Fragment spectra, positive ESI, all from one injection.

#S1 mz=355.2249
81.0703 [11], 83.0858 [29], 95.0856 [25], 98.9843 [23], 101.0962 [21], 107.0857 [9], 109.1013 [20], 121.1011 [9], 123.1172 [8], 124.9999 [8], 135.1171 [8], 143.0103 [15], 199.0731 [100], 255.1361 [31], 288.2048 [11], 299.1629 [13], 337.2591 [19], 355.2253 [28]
Ion C16H36O6P+, likely [M+H]+ of C16H35O6P; structure open. Likely class: Organic phosphoric acids and derivatives. (p = 0.94). Elutes at 10.4 min.
Peak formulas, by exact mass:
  81.0703 C6H9+
  83.0858 C6H11+
  95.0856 C7H11+
  98.9843 H4O4P+
  101.0962 C6H13O+
  107.0857 C8H11+
  109.1013 C8H13+
  121.1011 C9H13+
  123.1172 C9H15+
  124.9999 C2H6O4P+
  135.1171 C10H15+
  143.0103 C2H8O5P+
  199.0731 C6H16O5P+ (C10H20O lost)
  255.1361 C10H24O5P+ (C6H12O lost)
  299.1629 C12H28O6P+ (C4H8 lost)
  355.2253 C16H36O6P+ (precursor)
Chance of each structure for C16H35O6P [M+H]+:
  0.22 CCCCOCCOP(=O)(OCCCC)OCCOCCCC (in silico)
  0.78 other

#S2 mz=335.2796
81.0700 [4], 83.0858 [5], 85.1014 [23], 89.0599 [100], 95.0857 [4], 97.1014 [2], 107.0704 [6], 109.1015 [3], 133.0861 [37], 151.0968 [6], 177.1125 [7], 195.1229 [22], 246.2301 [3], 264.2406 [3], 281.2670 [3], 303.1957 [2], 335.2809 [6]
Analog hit: Tetraethyleneglycol monobutyl ether | CCCCOCCOCCOCCOCCO | [M+H]+ | delta +84.0939 | +C6H12. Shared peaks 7, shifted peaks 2. That gives C18H38O5 ([M+H]+). The scaffold is a hypothesis. Elutes at 10.4 min.
Peak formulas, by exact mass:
  83.0858 C6H11+
  107.0704 C4H11O3+
  151.0968 C6H15O4+ (C12H24O lost)
  195.1229 C8H19O5+ (C10H20 lost)
  335.2809 C18H39O5+ (precursor)

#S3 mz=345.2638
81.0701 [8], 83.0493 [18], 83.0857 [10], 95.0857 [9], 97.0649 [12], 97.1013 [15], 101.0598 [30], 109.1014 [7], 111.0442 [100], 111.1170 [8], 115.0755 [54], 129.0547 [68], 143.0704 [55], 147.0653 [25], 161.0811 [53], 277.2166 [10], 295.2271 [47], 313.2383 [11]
Ion C19H37O5+, likely [M+H]+ of C19H36O5; structure open. (p = 0.99). Elutes at 10.5 min.
Peak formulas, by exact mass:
  81.0701 C6H9+
  83.0493 C5H7O+
  83.0857 C6H11+
  95.0857 C7H11+
  97.0649 C6H9O+
  97.1013 C7H13+
  101.0598 C5H9O2+
  109.1014 C8H13+
  111.0442 C6H7O2+
  111.1170 C8H15+
  115.0755 C6H11O2+
  129.0547 C6H9O3+
  143.0704 C7H11O3+
  147.0653 C6H11O4+ (C13H26O lost)
  161.0811 C7H13O4+ (C12H24O lost)
  277.2166 C18H29O2+ (CH8O3 lost)
  295.2271 C18H31O3+ (CH6O2 lost)
  313.2383 C18H33O4+ (CH4O lost)

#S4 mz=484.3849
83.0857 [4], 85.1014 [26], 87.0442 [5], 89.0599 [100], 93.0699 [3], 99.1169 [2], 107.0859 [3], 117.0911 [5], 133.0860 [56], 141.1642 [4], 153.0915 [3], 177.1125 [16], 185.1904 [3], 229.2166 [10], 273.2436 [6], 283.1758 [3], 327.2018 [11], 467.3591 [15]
Ion C24H54NO8+, likely [M+NH4]+ of C24H50O8; structure open. Likely class: Organooxygen compounds. (p = 0.99). Elutes at 10.4 min.
Peak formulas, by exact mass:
  85.1014 C6H13+
  87.0442 C4H7O2+
  89.0599 C4H9O2+
  117.0911 C6H13O2+
  133.0860 C6H13O3+
  177.1125 C8H17O4+
  229.2166 C14H29O2+
  327.2018 C14H31O8+ (C10H23N lost)
  467.3591 C24H51O8+ (NH3 lost)
Chance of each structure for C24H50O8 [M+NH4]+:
  0.50 CCCCCCCCCCOCCOCCOCCOCCOCCOCCOCCO
  0.50 other

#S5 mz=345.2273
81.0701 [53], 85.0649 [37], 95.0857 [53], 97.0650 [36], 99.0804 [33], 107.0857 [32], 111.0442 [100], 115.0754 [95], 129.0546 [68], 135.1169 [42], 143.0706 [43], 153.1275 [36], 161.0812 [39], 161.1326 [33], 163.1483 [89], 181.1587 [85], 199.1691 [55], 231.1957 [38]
Ion C18H33O6+, likely [M+H]+ of C18H32O6; structure open. (p = 0.86). Elutes at 10.5 min.
Peak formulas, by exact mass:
  81.0701 C6H9+
  85.0649 C5H9O+
  95.0857 C7H11+
  97.0650 C6H9O+
  99.0804 C6H11O+
  107.0857 C8H11+
  111.0442 C6H7O2+
  115.0754 C6H11O2+
  129.0546 C6H9O3+
  135.1169 C10H15+
  143.0706 C7H11O3+
  153.1275 C10H17O+ (C8H16O5 lost)
  161.0812 C7H13O4+ (C11H20O2 lost)
  161.1326 C12H17+ (C6H16O6 lost)
  163.1483 C12H19+ (C6H14O6 lost)
  181.1587 C12H21O+ (C6H12O5 lost)
  199.1691 C12H23O2+ (C6H10O4 lost)
  231.1957 C13H27O3+ (C5H6O3 lost)

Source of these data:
Source given for the study: environmental samples
Instrument: Q Exactive
Sample: setting: coral reef; material: reef water dissolved organic matter
Dataset: Moorea2021 Diel PearlJam Recharge
Tags: Coral reefs, DOM
